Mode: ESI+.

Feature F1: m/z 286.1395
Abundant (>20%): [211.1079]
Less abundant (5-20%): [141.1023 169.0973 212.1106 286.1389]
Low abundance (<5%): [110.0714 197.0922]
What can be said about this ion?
Ion C12H20N3O5+, likely [M+H]+ of C12H19N3O5; structure open. Likely class: Carboxylic acids and derivatives. tR 62 s.
Chance of each structure for C12H19N3O5 [M+H]+: CC(C)CC1NC(=O)C(CC(=O)NCC(=O)O)NC1=O (in silico) (0.20); not listed (0.80)
Peak assignments: 286.1389: precursor; 211.1079: C10H15N2O3+ (loss of C2H5NO2); 197.0922: C9H13N2O3+ (loss of C3H7NO2); 169.0973: C8H13N2O2+; 141.1023: C7H13N2O+

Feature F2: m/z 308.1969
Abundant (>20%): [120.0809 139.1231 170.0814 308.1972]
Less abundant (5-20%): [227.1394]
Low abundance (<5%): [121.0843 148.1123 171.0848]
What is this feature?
Composition C16H26N3O3+; not identified further. tR 71 s.
Peak assignments: 308.1972: precursor; 227.1394: C11H19N2O3+ (loss of C5H7N); 170.0814: C8H12NO3+; 139.1231: C8H15N2+; 120.0809: C8H10N+

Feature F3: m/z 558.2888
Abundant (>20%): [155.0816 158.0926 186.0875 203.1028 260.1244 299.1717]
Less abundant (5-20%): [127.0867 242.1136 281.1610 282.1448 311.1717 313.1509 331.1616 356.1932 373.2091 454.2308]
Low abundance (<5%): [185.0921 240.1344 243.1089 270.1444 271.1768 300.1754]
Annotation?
Ion C23H40N7O9+, likely [M+H]+ of C23H39N7O9; structure open. Likely class: Polypeptides. tR 76 s.
Peak assignments: 454.2308: C20H32N5O7+; 373.2091: C16H29N4O6+; 331.1616: C13H23N4O6+; 313.1509: C13H21N4O5+; 311.1717: C14H23N4O4+; 299.1717: C13H23N4O4+; 282.1448: C13H20N3O4+; 281.1610: C13H21N4O3+; 270.1444: C12H20N3O4+; 260.1244: C10H18N3O5+; 243.1089: C9H15N4O4+; 242.1136: C10H16N3O4+; 240.1344: C11H18N3O3+; 203.1028: C8H15N2O4+; 186.0875: C7H12N3O3+; 158.0926: C6H12N3O2+; 155.0816: C7H11N2O2+; 127.0867: C6H11N2O+

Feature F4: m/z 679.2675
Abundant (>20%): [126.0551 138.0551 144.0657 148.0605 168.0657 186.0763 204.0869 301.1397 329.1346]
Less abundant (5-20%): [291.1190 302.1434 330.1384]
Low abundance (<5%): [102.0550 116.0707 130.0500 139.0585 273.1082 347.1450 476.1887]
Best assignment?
[M+H]+ of (NAG)(anNAM)-Ae (C27H42N4O16); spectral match. CC(=O)NC1C(OC2C3COC(O3)C(NC(C)=O)C2OC(C)C(=O)NC(C)C(=O)NC(CCC(=O)O)C(=O)O)OC(CO)C(O)C1O. tR 94 s.
Peak assignments: 329.1346: C14H21N2O7+; 301.1397: C13H21N2O6+; 291.1190: C11H19N2O7+ (*OC(C)C(=O)NC(C)C(=O)NC(CCC(=O)O)C(=O)O); 204.0869: C8H14NO5+ HexNAc oxonium; 186.0763: C8H12NO4+; 168.0657: C8H10NO3+; 148.0605: C5H10NO4+ (*NC(CCC(=O)O)C(=O)O); 144.0657: C6H10NO3+; 138.0551: C7H8NO2+; 126.0551: C6H8NO2+; 116.0707: C5H10NO2+

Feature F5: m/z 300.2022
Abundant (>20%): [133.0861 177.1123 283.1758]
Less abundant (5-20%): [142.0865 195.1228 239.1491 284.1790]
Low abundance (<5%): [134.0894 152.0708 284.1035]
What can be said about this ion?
[M+NH4]+ of C12H26O7: Hexaethylene glycol, OCCOCCOCCOCCOCCOCCO. tR 96 s.
Chance of each structure for C12H26O7 [M+NH4]+: Hexaethylene glycol, OCCOCCOCCOCCOCCOCCO (0.97); not listed (0.03)
Peak assignments: 283.1758: C12H27O7+ (loss of NH3); 239.1491: C10H23O6+ (*OCCOCCOCCOCCOCCO); 195.1228: C8H19O5+ (*OCCOCCOCCOCCO); 133.0861: C6H13O3+ (*CCOCCOCCO)

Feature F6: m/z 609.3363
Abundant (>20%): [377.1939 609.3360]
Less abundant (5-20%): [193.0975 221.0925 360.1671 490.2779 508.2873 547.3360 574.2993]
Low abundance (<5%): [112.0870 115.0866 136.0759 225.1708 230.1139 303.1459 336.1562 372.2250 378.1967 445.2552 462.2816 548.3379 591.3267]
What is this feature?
Ion C27H45N8O8+, likely [M+H]+ of C27H44N8O8; structure open. tR 98 s.
Peak assignments: 609.3360: precursor; 591.3267: C27H43N8O7+ (loss of H2O); 574.2993: C27H40N7O7+ (loss of H2O + NH3); 547.3360: C26H43N8O5+ (loss of CH2O3); 508.2873: C23H38N7O6+; 490.2779: C23H36N7O5+; 377.1939: C17H25N6O4+; 372.2250: C16H30N5O5+; 336.1562: C16H22N3O5+; 303.1459: C15H19N4O3+; 230.1139: C9H16N3O4+; 225.1708: C11H21N4O+; 221.0925: C11H13N2O3+; 193.0975: C10H13N2O2+; 136.0759: C8H10NO+; 115.0866: C5H11N2O+; 112.0870: C5H10N3+

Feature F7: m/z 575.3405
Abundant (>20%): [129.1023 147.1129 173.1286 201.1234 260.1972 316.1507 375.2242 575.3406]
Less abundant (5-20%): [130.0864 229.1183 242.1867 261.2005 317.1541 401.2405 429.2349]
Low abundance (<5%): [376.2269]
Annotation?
Ion C25H47N6O9+, likely [M+H]+ of C25H46N6O9; structure open. tR 102 s.
Peak assignments: 575.3406: precursor; 429.2349: C19H33N4O7+; 401.2405: C18H33N4O6+; 375.2242: C16H31N4O6+; 316.1507: C13H22N3O6+; 260.1972: C12H26N3O3+; 242.1867: C12H24N3O2+; 229.1183: C10H17N2O4+; 201.1234: C9H17N2O3+; 173.1286: C8H17N2O2+; 147.1129: C6H15N2O2+; 130.0864: C6H12NO2+; 129.1023: C6H13N2O+

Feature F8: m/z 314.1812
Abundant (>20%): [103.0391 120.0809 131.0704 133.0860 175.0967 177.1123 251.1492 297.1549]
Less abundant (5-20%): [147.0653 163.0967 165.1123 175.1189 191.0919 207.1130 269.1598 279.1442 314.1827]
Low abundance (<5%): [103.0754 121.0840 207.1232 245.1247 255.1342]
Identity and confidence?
Composition C12H28NO8+; not identified further. tR 105 s.
Peak assignments: 314.1827: precursor; 297.1549: C12H25O8+ (loss of NH3); 279.1442: C12H23O7+ (loss of H2O + NH3); 269.1598: C11H25O7+ (loss of CH3NO); 251.1492: C11H23O6+ (loss of CH5NO2); 207.1232: C9H19O5+; 177.1123: C8H17O4+; 165.1123: C7H17O4+; 163.0967: C7H15O4+; 147.0653: C6H11O4+; 133.0860: C6H13O3+; 131.0704: C6H11O3+; 103.0754: C5H11O2+; 103.0391: C4H7O3+

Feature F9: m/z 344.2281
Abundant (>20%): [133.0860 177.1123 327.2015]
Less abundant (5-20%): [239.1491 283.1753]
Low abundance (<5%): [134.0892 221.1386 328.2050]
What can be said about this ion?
[M+NH4]+ of C14H30O8: heptaethylene glycol, OCCOCCOCCOCCOCCOCCOCCO. Likely class: Organooxygen compounds. tR 117 s.
Chance of each structure for C14H30O8 [M+NH4]+: heptaethylene glycol, OCCOCCOCCOCCOCCOCCOCCO (0.99); not listed (0.01)
Peak assignments: 327.2015: C14H31O8+ (loss of NH3); 283.1753: C12H27O7+ (*OCCOCCOCCOCCOCCOCCO); 239.1491: C10H23O6+ (*OCCOCCOCCOCCOCCO); 177.1123: C8H17O4+ (*CCOCCOCCOCCO); 133.0860: C6H13O3+ (*CCOCCOCCO)

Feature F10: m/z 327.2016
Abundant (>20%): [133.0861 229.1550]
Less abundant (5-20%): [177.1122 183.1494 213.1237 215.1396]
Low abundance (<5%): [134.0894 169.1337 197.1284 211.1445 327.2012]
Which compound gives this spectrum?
[M+H]+ of C14H30O8: heptaethylene glycol, OCCOCCOCCOCCOCCOCCOCCO, or an isomer much like it. tR 118 s.
Chance of each structure for C14H30O8 [M+H]+: heptaethylene glycol, OCCOCCOCCOCCOCCOCCOCCO (0.42); not listed (0.58)
Peak assignments: 327.2012: precursor; 177.1122: C8H17O4+; 133.0861: C6H13O3+

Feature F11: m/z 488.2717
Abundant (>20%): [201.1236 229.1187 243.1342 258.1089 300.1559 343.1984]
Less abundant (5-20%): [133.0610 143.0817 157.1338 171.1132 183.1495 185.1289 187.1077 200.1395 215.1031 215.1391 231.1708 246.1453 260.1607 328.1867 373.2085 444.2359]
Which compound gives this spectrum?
Ion C21H38N5O8+, likely [M+H]+ of C21H37N5O8; structure open. tR 123 s.
Peak assignments: 444.2359: C20H34N3O8+ (loss of CH4N2); 373.2085: C16H29N4O6+; 343.1984: C15H27N4O5+; 328.1867: C15H26N3O5+; 300.1559: C13H22N3O5+; 260.1607: C11H22N3O4+; 258.1089: C10H16N3O5+; 246.1453: C10H20N3O4+; 243.1342: C11H19N2O4+; 231.1708: C11H23N2O3+; 229.1187: C10H17N2O4+; 215.1391: C10H19N2O3+; 215.1031: C9H15N2O4+; 201.1236: C9H17N2O3+; 200.1395: C9H18N3O2+; 187.1077: C8H15N2O3+; 185.1289: C9H17N2O2+; 183.1495: C10H19N2O+; 171.1132: C8H15N2O2+; 157.1338: C8H17N2O+; 143.0817: C6H11N2O2+; 133.0610: C4H9N2O3+

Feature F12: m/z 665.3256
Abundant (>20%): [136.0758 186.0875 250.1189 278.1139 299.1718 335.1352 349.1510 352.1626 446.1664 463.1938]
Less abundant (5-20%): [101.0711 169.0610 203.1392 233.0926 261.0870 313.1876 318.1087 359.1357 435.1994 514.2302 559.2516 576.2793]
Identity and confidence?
Ion C29H45N8O10+, likely [M+H]+ of C29H44N8O10; structure open. tR 125 s.
Peak assignments: 576.2793: C26H38N7O8+ (loss of C3H7NO2); 559.2516: C26H35N6O8+; 514.2302: C25H32N5O7+; 463.1938: C20H27N6O7+; 446.1664: C20H24N5O7+; 352.1626: C15H22N5O5+; 318.1087: C15H16N3O5+; 278.1139: C13H16N3O4+; 261.0870: C13H13N2O4+; 250.1189: C12H16N3O3+; 233.0926: C12H13N2O3+; 203.1392: C9H19N2O3+; 186.0875: C7H12N3O3+; 169.0610: C7H9N2O3+; 136.0758: C8H10NO+; 101.0711: C4H9N2O+

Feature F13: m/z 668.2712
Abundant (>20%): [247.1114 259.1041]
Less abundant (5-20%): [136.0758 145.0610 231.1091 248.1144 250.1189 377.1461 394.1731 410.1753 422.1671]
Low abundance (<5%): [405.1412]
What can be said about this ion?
Ion C28H42N7O10S+, likely [M+H]+ of C28H41N7O10S; structure open. tR 125 s.
Peak assignments: 259.1041: C9H15N4O5+; 250.1189: C12H16N3O3+; 231.1091: C8H15N4O4+; 145.0610: C5H9N2O3+; 136.0758: C8H10NO+

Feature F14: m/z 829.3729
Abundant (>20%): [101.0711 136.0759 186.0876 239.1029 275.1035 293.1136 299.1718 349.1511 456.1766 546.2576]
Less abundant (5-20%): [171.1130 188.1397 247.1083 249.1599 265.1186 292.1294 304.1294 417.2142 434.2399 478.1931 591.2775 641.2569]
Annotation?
Ion C38H53N8O13+, likely [M+H]+ of C38H52N8O13; structure open. tR 137 s.
Peak assignments: 641.2569: C30H37N6O10+; 304.1294: C15H18N3O4+; 293.1136: C14H17N2O5+; 292.1294: C14H18N3O4+; 265.1186: C13H17N2O4+; 249.1599: C14H21N2O2+; 247.1083: C13H15N2O3+; 239.1029: C11H15N2O4+; 188.1397: C8H18N3O2+; 186.0876: C7H12N3O3+; 171.1130: C8H15N2O2+; 136.0759: C8H10NO+; 101.0711: C4H9N2O+

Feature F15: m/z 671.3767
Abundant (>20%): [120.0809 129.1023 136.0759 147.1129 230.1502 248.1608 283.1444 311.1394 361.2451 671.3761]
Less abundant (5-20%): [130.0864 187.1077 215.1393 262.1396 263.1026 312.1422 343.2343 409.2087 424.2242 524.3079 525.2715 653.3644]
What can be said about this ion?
Ion C34H51N6O8+, likely [M+H]+ of C34H50N6O8; structure open. Likely class: Polypeptides. tR 140 s.
Chance of each structure for C34H50N6O8 [M+H]+: CC(C)CC(NC(=O)C(Cc1ccc(O)cc1)NC(=O)C(N)Cc1ccccc1)C(=O)NC(C(=O)NC(CCCCN)C(=O)O)C(C)O (in silico) (0.19); not listed (0.81)
Peak assignments: 671.3761: precursor; 653.3644: C34H49N6O7+ (loss of H2O); 525.2715: C28H37N4O6+; 524.3079: C25H42N5O7+; 424.2242: C24H30N3O4+; 409.2087: C19H29N4O6+; 361.2451: C16H33N4O5+; 343.2343: C16H31N4O4+; 311.1394: C18H19N2O3+; 283.1444: C17H19N2O2+; 263.1026: C13H15N2O4+; 262.1396: C10H20N3O5+; 248.1608: C10H22N3O4+; 230.1502: C10H20N3O3+; 215.1393: C10H19N2O3+; 187.1077: C8H15N2O3+; 147.1129: C6H15N2O2+; 136.0759: C8H10NO+; 130.0864: C6H12NO2+; 129.1023: C6H13N2O+; 120.0809: C8H10N+

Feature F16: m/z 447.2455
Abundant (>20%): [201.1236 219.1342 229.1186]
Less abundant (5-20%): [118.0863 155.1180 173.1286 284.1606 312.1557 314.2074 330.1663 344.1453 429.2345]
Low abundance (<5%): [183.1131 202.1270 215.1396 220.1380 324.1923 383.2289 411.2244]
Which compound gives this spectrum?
Ion C19H35N4O8+, likely [M+H]+ of C19H34N4O8; structure open. tR 140 s.
Peak assignments: 429.2345: C19H33N4O7+ (loss of H2O); 411.2244: C19H31N4O6+ (loss of 2 H2O); 344.1453: C14H22N3O7+; 330.1663: C14H24N3O6+; 314.2074: C15H28N3O4+; 312.1557: C14H22N3O5+; 284.1606: C13H22N3O4+; 229.1186: C10H17N2O4+; 219.1342: C9H19N2O4+; 201.1236: C9H17N2O3+; 183.1131: C9H15N2O2+; 173.1286: C8H17N2O2+; 155.1180: C8H15N2O+; 118.0863: C5H12NO2+

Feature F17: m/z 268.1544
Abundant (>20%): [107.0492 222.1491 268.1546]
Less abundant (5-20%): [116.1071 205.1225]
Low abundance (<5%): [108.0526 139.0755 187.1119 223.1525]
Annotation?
Ion C14H22NO4+, likely [M+H]+ of C14H21NO4; structure open. tR 142 s.
Peak assignments: 268.1546: precursor; 222.1491: C13H20NO2+ (loss of CH2O2); 205.1225: C13H17O2+ (loss of CH5NO2); 187.1119: C13H15O+ (loss of CH7NO3); 116.1071: C6H14NO+; 107.0492: C7H7O+

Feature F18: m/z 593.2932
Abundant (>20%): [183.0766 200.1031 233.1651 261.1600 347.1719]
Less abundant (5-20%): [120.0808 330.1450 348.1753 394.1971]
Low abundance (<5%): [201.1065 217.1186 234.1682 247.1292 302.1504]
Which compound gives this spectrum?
Composition C25H42N6NaO9+; not identified further. Another ion of the same compound would help confirm this. tR 143 s.
Peak assignments: 394.1971: C19H28N3O6+; 347.1719: C17H23N4O4+; 330.1450: C17H20N3O4+; 302.1504: C16H20N3O3+; 261.1600: C15H21N2O2+; 233.1651: C14H21N2O+; 200.1031: C8H14N3O3+; 183.0766: C8H11N2O3+; 120.0808: C8H10N+

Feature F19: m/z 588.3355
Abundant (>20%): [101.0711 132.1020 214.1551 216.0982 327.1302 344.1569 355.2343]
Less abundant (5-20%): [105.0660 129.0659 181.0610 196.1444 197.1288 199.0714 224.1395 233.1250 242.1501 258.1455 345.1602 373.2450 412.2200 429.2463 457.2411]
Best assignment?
Ion C25H46N7O9+, likely [M+H]+ of C25H45N7O9; structure open. tR 143 s.
Peak assignments: 457.2411: C19H33N6O7+; 429.2463: C18H33N6O6+; 412.2200: C18H30N5O6+; 373.2450: C17H33N4O5+; 344.1569: C13H22N5O6+; 327.1302: C13H19N4O6+; 242.1501: C11H20N3O3+; 233.1250: C8H17N4O4+; 224.1395: C11H18N3O2+; 216.0982: C8H14N3O4+; 214.1551: C10H20N3O2+; 199.0714: C8H11N2O4+; 197.1288: C10H17N2O2+; 196.1444: C10H18N3O+; 181.0610: C8H9N2O3+; 132.1020: C6H14NO2+; 129.0659: C5H9N2O2+; 105.0660: C3H9N2O2+; 101.0711: C4H9N2O+

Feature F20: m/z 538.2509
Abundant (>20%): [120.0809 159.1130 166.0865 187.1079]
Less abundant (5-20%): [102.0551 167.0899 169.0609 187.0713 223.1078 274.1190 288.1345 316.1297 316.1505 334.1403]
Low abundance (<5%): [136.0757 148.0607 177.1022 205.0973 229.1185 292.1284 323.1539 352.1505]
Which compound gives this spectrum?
Ion C24H36N5O9+, likely [M+H]+ of C24H35N5O9; structure open. tR 144 s.
Peak assignments: 352.1505: C16H22N3O6+; 334.1403: C16H20N3O5+; 316.1505: C13H22N3O6+; 316.1297: C16H18N3O4+; 292.1284: C14H18N3O4+; 288.1345: C15H18N3O3+; 274.1190: C14H16N3O3+; 223.1078: C11H15N2O3+; 205.0973: C11H13N2O2+; 187.1079: C8H15N2O3+; 187.0713: C7H11N2O4+; 177.1022: C10H13N2O+; 169.0609: C7H9N2O3+; 166.0865: C9H12NO2+; 159.1130: C7H15N2O2+; 148.0607: C5H10NO4+; 136.0757: C8H10NO+; 120.0809: C8H10N+; 102.0551: C4H8NO2+

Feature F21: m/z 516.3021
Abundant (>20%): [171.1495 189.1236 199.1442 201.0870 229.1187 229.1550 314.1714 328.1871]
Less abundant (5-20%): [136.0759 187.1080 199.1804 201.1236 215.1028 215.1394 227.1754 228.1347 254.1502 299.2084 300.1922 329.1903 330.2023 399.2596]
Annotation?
Ion C23H42N5O8+, likely [M+H]+ of C23H41N5O8; structure open. tR 145 s.
Peak assignments: 399.2596: C19H35N4O5+; 330.2023: C15H28N3O5+; 328.1871: C15H26N3O5+; 314.1714: C14H24N3O5+; 300.1922: C14H26N3O4+; 299.2084: C14H27N4O3+; 254.1502: C12H20N3O3+; 229.1550: C11H21N2O3+; 229.1187: C10H17N2O4+; 228.1347: C10H18N3O3+; 227.1754: C12H23N2O2+; 215.1394: C10H19N2O3+; 215.1028: C9H15N2O4+; 201.1236: C9H17N2O3+; 201.0870: C8H13N2O4+; 199.1804: C11H23N2O+; 199.1442: C10H19N2O2+; 189.1236: C8H17N2O3+; 187.1080: C8H15N2O3+; 171.1495: C9H19N2O+; 136.0759: C8H10NO+

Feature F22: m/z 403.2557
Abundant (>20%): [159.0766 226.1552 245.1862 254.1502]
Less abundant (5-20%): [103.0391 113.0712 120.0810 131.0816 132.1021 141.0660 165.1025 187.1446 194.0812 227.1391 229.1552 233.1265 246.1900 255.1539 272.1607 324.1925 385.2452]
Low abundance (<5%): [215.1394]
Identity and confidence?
Ion C18H35N4O6+, likely [M+H]+ of C18H34N4O6; structure open. Likely class: Polypeptides. tR 147 s.
Peak assignments: 385.2452: C18H33N4O5+ (loss of H2O); 324.1925: C16H26N3O4+ (loss of C2H9NO2); 272.1607: C12H22N3O4+; 254.1502: C12H20N3O3+; 245.1862: C12H25N2O3+; 229.1552: C11H21N2O3+; 227.1391: C11H19N2O3+; 226.1552: C11H20N3O2+; 215.1394: C10H19N2O3+; 194.0812: C10H12NO3+; 187.1446: C9H19N2O2+; 165.1025: C9H13N2O+; 159.0766: C6H11N2O3+; 141.0660: C6H9N2O2+; 132.1021: C6H14NO2+; 131.0816: C5H11N2O2+; 120.0810: C8H10N+; 113.0712: C5H9N2O+; 103.0391: C4H7O3+

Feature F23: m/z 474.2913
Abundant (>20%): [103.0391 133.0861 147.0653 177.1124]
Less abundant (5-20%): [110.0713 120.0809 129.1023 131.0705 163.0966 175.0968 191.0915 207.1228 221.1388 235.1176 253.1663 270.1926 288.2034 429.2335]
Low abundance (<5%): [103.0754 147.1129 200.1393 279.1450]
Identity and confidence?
Ion C20H44NO11+, likely [M+NH4]+ of C20H40O11; structure open. tR 147 s.
Peak assignments: 429.2335: C18H37O11+ (loss of C2H7N); 235.1176: C10H19O6+; 221.1388: C10H21O5+; 207.1228: C9H19O5+; 191.0915: C8H15O5+; 177.1124: C8H17O4+; 175.0968: C8H15O4+; 163.0966: C7H15O4+; 147.0653: C6H11O4+; 133.0861: C6H13O3+; 131.0705: C6H11O3+; 103.0754: C5H11O2+; 103.0391: C4H7O3+

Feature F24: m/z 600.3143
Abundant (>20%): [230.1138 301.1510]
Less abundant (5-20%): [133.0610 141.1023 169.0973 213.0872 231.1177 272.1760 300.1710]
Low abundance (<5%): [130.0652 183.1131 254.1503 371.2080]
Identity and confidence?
Composition C27H43N7NaO7+; not identified further. Another ion of the same compound would help confirm this. tR 151 s.
Peak assignments: 301.1510: C12H21N4O5+; 300.1710: C17H22N3O2+; 272.1760: C16H22N3O+; 254.1503: C12H20N3O3+; 230.1138: C9H16N3O4+; 213.0872: C9H13N2O4+; 169.0973: C8H13N2O2+; 141.1023: C7H13N2O+; 133.0610: C4H9N2O3+

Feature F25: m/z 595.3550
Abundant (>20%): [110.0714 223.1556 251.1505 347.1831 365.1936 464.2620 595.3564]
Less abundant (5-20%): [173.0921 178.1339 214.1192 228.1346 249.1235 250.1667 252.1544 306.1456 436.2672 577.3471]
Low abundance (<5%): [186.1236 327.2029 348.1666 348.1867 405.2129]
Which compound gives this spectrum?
Ion C27H47N8O7+, likely [M+H]+ of C27H46N8O7; structure open. tR 151 s.
Peak assignments: 595.3564: precursor; 577.3471: C27H45N8O6+ (loss of H2O); 464.2620: C21H34N7O5+; 436.2672: C20H34N7O4+; 405.2129: C20H29N4O5+; 365.1936: C16H25N6O4+; 348.1666: C16H22N5O4+; 347.1831: C16H23N6O3+; 251.1505: C12H19N4O2+; 250.1667: C12H20N5O+; 249.1235: C13H17N2O3+; 228.1346: C10H18N3O3+; 223.1556: C11H19N4O+; 214.1192: C9H16N3O3+; 178.1339: C10H16N3+; 173.0921: C7H13N2O3+; 110.0714: C5H8N3+

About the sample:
Organism: Lysobacter sp. YR284
Acquired on: Q Exactive
Extract: methanol-water (1:1)
Method: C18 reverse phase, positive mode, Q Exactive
Strain: Lysobacter sp. YR284
Material: culture supernatant
Medium: R2A
Study: Populus trees 153 microbial isolates
Accession: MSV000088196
